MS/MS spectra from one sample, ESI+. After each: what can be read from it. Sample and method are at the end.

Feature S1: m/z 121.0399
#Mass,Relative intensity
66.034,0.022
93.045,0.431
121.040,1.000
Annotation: The ion is C6H5N2O+. Estimated probability 1.00. Eluted at 1.9 min. Collision energy 30.
Assigned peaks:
- 121.040 C6H5N2O+ (precursor)
- 93.045 C5H5N2+
- 66.034 C4H4N+
Ranked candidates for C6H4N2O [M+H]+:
- 2-formylpyrrole-1-carbonitrile, N#Cn1cccc1C=O: 0.04
- pyrrolo[1,2-a]imidazol-5-one, O=C1C=Cc2nccn21: 0.04
- 5-formyl-1H-pyrrole-2-carbonitrile, N#Cc1ccc(C=O)[nH]1: 0.04
- none of these: 0.88

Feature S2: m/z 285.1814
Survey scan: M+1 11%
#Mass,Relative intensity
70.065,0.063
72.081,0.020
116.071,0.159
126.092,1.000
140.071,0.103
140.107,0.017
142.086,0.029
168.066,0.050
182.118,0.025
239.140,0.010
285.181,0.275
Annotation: The ion is C14H25N2O4+. Estimated probability 0.97. Eluted at 2.0 min. Collision energy 30.
Assigned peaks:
- 285.181 C14H25N2O4+ (precursor)
- 168.066 C8H10NO3+
- 140.071 C7H10NO2+
- 126.092 C7H12NO+
- 116.071 C5H10NO2+
- 70.065 C4H8N+

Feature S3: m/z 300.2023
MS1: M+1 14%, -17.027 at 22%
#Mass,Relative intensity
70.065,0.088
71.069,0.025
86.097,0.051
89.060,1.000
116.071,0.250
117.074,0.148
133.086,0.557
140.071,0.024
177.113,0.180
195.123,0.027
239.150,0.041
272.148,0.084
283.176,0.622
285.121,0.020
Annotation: The ion is C12H30NO7+. Likely class: Organooxygen compounds. Estimated probability 1.00. Eluted at 1.7 min. Collision energy 30.
Assigned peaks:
- 283.176 C12H27O7+
- 239.150 C10H23O6+
- 133.086 C6H13O3+
- 89.060 C4H9O2+

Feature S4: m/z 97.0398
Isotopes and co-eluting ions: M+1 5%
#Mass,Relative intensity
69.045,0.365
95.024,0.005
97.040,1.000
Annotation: Ion C4H5N2O+, likely [M+H]+ of C4H4N2O; structure open. Estimated probability 0.98. Eluted at 1.6 min. Collision energy 30.
Assigned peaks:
- 97.040 C4H5N2O+ (precursor)
- 69.045 C3H5N2+
Ranked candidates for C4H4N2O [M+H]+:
- 1H-imidazole-5-carbaldehyde, O=Cc1cnc[nH]1: 0.49
- none of these: 0.51

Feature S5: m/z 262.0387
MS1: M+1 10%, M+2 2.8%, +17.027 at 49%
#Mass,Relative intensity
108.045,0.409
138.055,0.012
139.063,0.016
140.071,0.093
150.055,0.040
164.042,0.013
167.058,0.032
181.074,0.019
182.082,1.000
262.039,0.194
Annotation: The ion is C9H12NO6S+. Estimated probability 1.00. Eluted at 1.7 min. Collision energy 30.
Assigned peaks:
- 262.039 C9H12NO6S+ (precursor)
- 182.082 C9H12NO3+
- 150.055 C8H8NO2+
- 140.071 C7H10NO2+
- 108.045 C6H6NO+

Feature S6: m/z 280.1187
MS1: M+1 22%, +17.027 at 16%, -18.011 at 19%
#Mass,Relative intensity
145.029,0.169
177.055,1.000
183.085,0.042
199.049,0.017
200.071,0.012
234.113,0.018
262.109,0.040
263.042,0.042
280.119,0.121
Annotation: Tentative composition C14H18NO5+. Estimated probability 0.78. Eluted at 1.8 min. Collision energy 30.
Assigned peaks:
- 280.119 C14H18NO5+ (precursor)
- 177.055 C10H9O3+
- 145.029 C9H5O2+

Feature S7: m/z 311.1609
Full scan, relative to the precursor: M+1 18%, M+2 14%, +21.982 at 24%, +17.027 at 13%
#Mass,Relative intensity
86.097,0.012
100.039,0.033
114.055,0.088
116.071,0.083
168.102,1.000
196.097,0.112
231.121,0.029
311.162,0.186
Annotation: Ion C15H23N2O5+, likely [M+H]+ of C15H22N2O5; structure open. Estimated probability 0.88. Eluted at 2.0 min. Collision energy 30.
Assigned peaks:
- 311.162 C15H23N2O5+ (precursor)
- 196.097 C10H14NO3+
- 168.102 C9H14NO2+
- 116.071 C5H10NO2+
- 114.055 C5H8NO2+

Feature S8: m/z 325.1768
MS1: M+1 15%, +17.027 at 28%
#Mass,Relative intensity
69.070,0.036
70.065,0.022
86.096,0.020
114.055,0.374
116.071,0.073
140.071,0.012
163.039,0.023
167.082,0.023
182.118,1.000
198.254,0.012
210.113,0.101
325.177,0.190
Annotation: Formula only (level 4): C16H24N2O5, [M+H]+. Eluted at 1.7 min. Collision energy 30.
Assigned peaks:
- 325.177 C16H25N2O5+ (precursor)
- 210.113 C11H16NO3+
- 182.118 C10H16NO2+
- 116.071 C5H10NO2+
- 114.055 C5H8NO2+

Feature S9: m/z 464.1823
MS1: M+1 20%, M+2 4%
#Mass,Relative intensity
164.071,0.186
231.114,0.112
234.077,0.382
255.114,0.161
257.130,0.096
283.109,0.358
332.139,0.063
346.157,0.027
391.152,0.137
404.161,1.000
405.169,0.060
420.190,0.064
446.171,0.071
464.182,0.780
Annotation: Ion C25H26N3O6+, likely [M+H]+ of C25H25N3O6; structure open. Estimated probability 0.98. Eluted at 1.9 min. Collision energy 30.
Assigned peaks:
- 464.182 C25H26N3O6+ (precursor)
- 446.171 C25H24N3O5+
- 404.161 C23H22N3O4+
- 283.109 C16H15N2O3+
- 255.114 C15H15N2O2+
- 234.077 C12H12NO4+
- 231.114 C13H15N2O2+
- 164.071 C9H10NO2+

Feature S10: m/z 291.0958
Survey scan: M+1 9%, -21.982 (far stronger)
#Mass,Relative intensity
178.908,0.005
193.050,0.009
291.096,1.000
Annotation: The ion is C12H16N2NaO5+. This ion alone may not settle the call. Estimated probability 0.95. Eluted at 1.9 min. Collision energy 30.
Assigned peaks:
- 291.096 C12H16N2NaO5+ (precursor)
- 193.050 C10H9O4+

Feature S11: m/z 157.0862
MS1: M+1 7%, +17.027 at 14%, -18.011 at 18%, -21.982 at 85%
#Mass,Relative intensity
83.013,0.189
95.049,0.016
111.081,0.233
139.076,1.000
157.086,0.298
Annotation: Ion C8H13O3+, likely [M+H]+ of C8H12O3; structure open. Estimated probability 0.98. Eluted at 2.0 min. Collision energy 30.
Assigned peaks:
- 157.086 C8H13O3+ (precursor)
- 139.076 C8H11O2+
- 111.081 C7H11O+
- 83.013 C4H3O2+

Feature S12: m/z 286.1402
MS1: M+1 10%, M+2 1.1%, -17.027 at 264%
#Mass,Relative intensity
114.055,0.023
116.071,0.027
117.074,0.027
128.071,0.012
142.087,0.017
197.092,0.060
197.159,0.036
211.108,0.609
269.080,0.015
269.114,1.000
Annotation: The ion is C12H20N3O5+. Estimated probability 0.97. Eluted at 1.8 min. Collision energy 30.
Assigned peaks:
- 269.114 C12H17N2O5+
- 211.108 C10H15N2O3+
- 197.092 C9H13N2O3+

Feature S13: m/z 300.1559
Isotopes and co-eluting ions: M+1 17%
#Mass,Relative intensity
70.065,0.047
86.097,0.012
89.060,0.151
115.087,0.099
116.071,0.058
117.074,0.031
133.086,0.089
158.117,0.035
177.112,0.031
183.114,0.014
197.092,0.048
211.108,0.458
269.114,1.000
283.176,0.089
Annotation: Tentative composition C13H22N3O5+. Estimated probability 0.62. Eluted at 1.9 min. Collision energy 30.
Assigned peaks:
- 269.114 C12H17N2O5+
- 211.108 C10H15N2O3+
- 197.092 C9H13N2O3+
- 133.086 C6H13O3+
- 116.071 C5H10NO2+
- 115.087 C5H11N2O+
- 89.060 C4H9O2+
- 70.065 C4H8N+

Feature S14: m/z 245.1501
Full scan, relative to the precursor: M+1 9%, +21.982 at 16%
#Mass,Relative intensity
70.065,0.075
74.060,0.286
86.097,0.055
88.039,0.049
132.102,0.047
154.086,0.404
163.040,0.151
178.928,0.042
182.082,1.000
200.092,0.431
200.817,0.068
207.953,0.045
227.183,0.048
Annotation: The ion is C11H21N2O4+. Estimated probability 0.99. Eluted at 2.1 min. Collision energy 30.
Assigned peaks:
- 200.092 C9H14NO4+
- 182.082 C9H12NO3+
- 154.086 C8H12NO2+
- 132.102 C6H14NO2+
- 88.039 C3H6NO2+
- 86.097 C5H12N+
- 74.060 C3H8NO+
- 70.065 C4H8N+

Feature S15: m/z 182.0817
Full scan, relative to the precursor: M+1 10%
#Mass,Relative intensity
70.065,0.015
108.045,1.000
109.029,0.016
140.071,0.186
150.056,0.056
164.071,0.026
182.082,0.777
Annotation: The ion is C9H12NO3+. Estimated probability 1.00. Eluted at 1.7 min. Collision energy 30.
Assigned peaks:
- 182.082 C9H12NO3+ (precursor)
- 150.056 C8H8NO2+
- 140.071 C7H10NO2+
- 108.045 C6H6NO+

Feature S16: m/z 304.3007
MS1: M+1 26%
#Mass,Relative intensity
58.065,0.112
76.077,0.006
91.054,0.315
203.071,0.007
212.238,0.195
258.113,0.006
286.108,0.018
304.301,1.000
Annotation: The ion is C21H38N+. Likely class: Benzene and substituted derivatives. Estimated probability 1.00. Eluted at 1.8 min. Collision energy 30.
Assigned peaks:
- 304.301 C21H38N+ (precursor)
- 212.238 C14H30N+
- 91.054 C7H7+
- 58.065 C3H8N+

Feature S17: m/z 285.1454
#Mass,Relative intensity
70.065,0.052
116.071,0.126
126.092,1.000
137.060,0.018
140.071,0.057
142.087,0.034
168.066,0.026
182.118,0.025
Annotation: Ion C13H21N2O5+, likely [M+H]+ of C13H20N2O5; structure open. Likely class: Carboxylic acids and derivatives. Estimated probability 0.96. Eluted at 2.0 min. Collision energy 30.
Assigned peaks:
- 140.071 C7H10NO2+
- 126.092 C7H12NO+
- 116.071 C5H10NO2+
- 70.065 C4H8N+
Ranked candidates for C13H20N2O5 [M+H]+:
- CC(=O)C(=O)NC(C(=O)N1CCCC1C(=O)O)C(C)C (in silico): 0.11
- none of these: 0.89

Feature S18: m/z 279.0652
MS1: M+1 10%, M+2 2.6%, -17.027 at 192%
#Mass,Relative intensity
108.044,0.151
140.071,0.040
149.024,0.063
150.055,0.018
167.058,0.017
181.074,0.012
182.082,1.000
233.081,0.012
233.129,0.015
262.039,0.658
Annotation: Ion C9H15N2O6S+, likely [M+NH4]+ of C9H11NO6S; structure open. Estimated probability 1.00. Eluted at 1.7 min. Collision energy 30.
Assigned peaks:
- 262.039 C9H12NO6S+
- 182.082 C9H12NO3+
- 149.024 C8H5O3+
- 108.044 C6H6NO+
Ranked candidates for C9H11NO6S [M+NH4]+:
- (4-acetamido-2-methoxyphenyl) hydrogen sulfate, COc1cc(NC(C)=O)ccc1OS(=O)(=O)O: 0.21
- COc1ccc(NC(C)=O)cc1OS(=O)(=O)O (in silico): 0.09
- 2-methoxyacetaminophen sulfate, COc1cc(OS(=O)(=O)O)ccc1NC(C)=O: 0.04
- none of these: 0.66

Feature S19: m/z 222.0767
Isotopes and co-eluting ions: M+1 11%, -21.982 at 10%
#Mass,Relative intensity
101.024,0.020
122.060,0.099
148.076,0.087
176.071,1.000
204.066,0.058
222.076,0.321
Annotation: Ion C11H12NO4+, likely [M+H]+ of C11H11NO4; structure open. Estimated probability 0.97. Eluted at 2.0 min. Collision energy 30.
Assigned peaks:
- 222.076 C11H12NO4+ (precursor)
- 204.066 C11H10NO3+
- 176.071 C10H10NO2+
- 148.076 C9H10NO+
- 122.060 C7H8NO+

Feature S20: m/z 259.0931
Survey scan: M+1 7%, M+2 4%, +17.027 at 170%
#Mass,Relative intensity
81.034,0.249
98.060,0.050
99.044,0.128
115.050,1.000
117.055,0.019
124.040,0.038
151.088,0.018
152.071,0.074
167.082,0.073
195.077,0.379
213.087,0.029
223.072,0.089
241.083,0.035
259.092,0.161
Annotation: The ion is C10H15N2O6+. Estimated probability 0.99. Eluted at 1.8 min. Collision energy 30.
Assigned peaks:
- 259.092 C10H15N2O6+ (precursor)
- 223.072 C10H11N2O4+
- 195.077 C9H11N2O3+
- 167.082 C8H11N2O2+
- 152.071 C8H10NO2+
- 115.050 C4H7N2O2+
- 99.044 C5H7O2+
- 98.060 C5H8NO+
- 81.034 C5H5O+

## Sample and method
Organism: Homo sapiens
Mass spectrometer: Thermo Q Exactive Plus Orbitrap
This injection: time: time point 13; material: jejunum lumen supernatant; method: HILIC, positive mode; factor: Time point 13
Data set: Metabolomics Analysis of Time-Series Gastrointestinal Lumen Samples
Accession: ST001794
